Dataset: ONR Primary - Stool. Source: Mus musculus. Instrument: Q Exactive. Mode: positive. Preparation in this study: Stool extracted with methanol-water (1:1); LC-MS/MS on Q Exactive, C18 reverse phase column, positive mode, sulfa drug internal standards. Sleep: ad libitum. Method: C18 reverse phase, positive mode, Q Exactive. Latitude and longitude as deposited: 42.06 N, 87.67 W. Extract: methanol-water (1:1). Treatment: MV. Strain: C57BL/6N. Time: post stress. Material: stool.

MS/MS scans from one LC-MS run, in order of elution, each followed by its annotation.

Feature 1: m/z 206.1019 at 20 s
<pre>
60.0448 <0.34> = C2H6NO+;
70.0653 <0.13> = C4H8N+;
71.0494 <0.13> = C4H7O+;
72.0810 <0.37> = C4H10N+;
74.0604 <0.09> = C3H8NO+;
84.0445 <0.11> = C4H6NO+;
84.0808 <0.74> = C5H10N+;
86.0600 <0.10> = C4H8NO+;
87.0441 <0.18> = C4H7O2+;
90.0550 <0.09> = C3H8NO2+;
94.0651 <0.12> = C6H8N+;
95.0602 <0.12>;
98.0600 <0.08> = C5H8NO+;
100.0756 <0.20> = C5H10NO+;
101.0598 <0.10> = C5H9O2+;
102.0912 <0.10> = C5H12NO+;
110.0714 <0.13>;
112.0754 <0.21> = C6H10NO+ (loss of C2H6O4);
116.0706 <0.09> = C5H10NO2+ (loss of C3H6O3);
118.0863 <0.22> = C5H12NO2+ (loss of C3H4O3);
124.0756 <0.09> = C7H10NO+ (loss of CH6O4);
128.0705 <0.10> = C6H10NO2+ (loss of C2H6O3);
130.0863 <0.19> = C6H12NO2+ (loss of C2H4O3);
135.0916 <0.10>;
142.0861 <0.50> = C7H12NO2+ (loss of CH2O2 + H2O);
144.1020 <0.11> = C7H14NO2+ (loss of CH2O3);
146.0812 <0.15> = C6H12NO3+ (loss of C2H4O2);
159.1126 <0.16>;
160.0782 <0.14>;
160.0967 <0.20> = C7H14NO3+ (loss of CH2O2);
160.1338 <0.10>;
161.1075 <0.09>;
170.0804 <0.19> = C8H12NO3+ (loss of 2 H2O);
188.0921 <0.29> = C8H14NO4+ (loss of H2O);
188.1281 <0.14>;
206.1032 <1.00> = C8H16NO5+ precursor
</pre>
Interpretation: Likely formula C8H15NO5 ([M+H]+, ion C8H16NO5+).

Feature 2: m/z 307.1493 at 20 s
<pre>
69.0339 <0.03>;
70.0653 <0.13> = C4H8N+;
72.0810 <0.05> = C4H10N+;
81.0336 <0.07> = C5H5O+;
82.0652 <0.02>;
84.0446 <0.05> = C4H6NO+;
84.0808 <1.00> = C5H10N+;
85.0285 <0.05> = C4H5O2+;
85.0841 <0.07>;
86.0963 <0.02>;
97.0286 <0.03>;
100.0759 <0.03>;
109.0282 <0.02>;
110.0709 <0.09>;
116.0707 <0.05> = C5H10NO2+;
122.0713 <0.07>;
127.0389 <0.03>;
128.0711 <0.10> = C6H10NO2+;
130.0861 <0.39> = C6H12NO2+;
132.0840 <0.56>;
133.0874 <0.07>;
147.1123 <0.04> = C6H15N2O2+;
150.0913 <0.02>;
156.0764 <0.05>;
160.0424 <0.05>;
175.1194 <0.02>;
186.0755 <0.06> = C8H12NO4+;
225.1345 <0.03>;
235.1282 <0.02>;
288.1419 <0.05>;
289.1400 <0.08> = C12H21N2O6+ (loss of H2O)
</pre>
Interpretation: Likely formula C12H22N2O7 ([M+H]+, ion C12H23N2O7+). Class: Carboxylic acids and derivatives.

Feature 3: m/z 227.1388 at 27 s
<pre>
70.0654 <0.49> = C4H8N+;
82.0652 <0.05> = C5H8N+;
83.0491 <0.05> = C5H7O+;
83.0604 <0.08> = C4H7N2+;
84.0445 <0.20> = C4H6NO+;
84.0808 <0.63> = C5H10N+;
86.0963 <0.11> = C5H12N+;
87.0438 <0.15> = C4H7O2+;
98.0599 <0.12> = C5H8NO+;
101.0597 <0.11> = C5H9O2+;
108.0444 <0.09> = C6H6NO+;
110.0598 <0.11> = C6H8NO+;
110.0712 <0.12>;
112.0757 <0.09> = C6H10NO+;
116.0705 <0.36> = C5H10NO2+;
124.0390 <0.18> = C6H6NO2+;
126.0547 <0.25> = C6H8NO2+;
128.0707 <0.11> = C6H10NO2+ (loss of C5H9NO);
130.0860 <0.12> = C6H12NO2+ (loss of C5H7NO);
136.0755 <0.05> = C8H10NO+ (loss of C3H9NO2);
140.0343 <0.09> = C6H6NO3+ (loss of C5H13N);
152.0705 <0.11> = C8H10NO2+ (loss of C3H9NO);
166.0861 <0.05> = C9H12NO2+ (loss of C2H7NO);
180.0645 <0.17>;
180.1020 <0.08> = C10H14NO2+ (loss of CH5NO);
181.0971 <0.13> = C9H13N2O2+ (loss of C2H6O);
182.0451 <0.05>;
182.0806 <0.15> = C9H12NO3+ (loss of C2H7N);
182.1175 <0.10> = C10H16NO2+ (loss of CH3NO);
184.0604 <0.09>;
198.0761 <0.11>;
208.0961 <0.17>;
209.0922 <0.11>;
209.1288 <0.09> = C11H17N2O2+ (loss of H2O);
210.0761 <0.10>;
227.1384 <1.00> = C11H19N2O3+ precursor
</pre>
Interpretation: Likely formula C11H18N2O3 ([M+H]+, ion C11H19N2O3+).
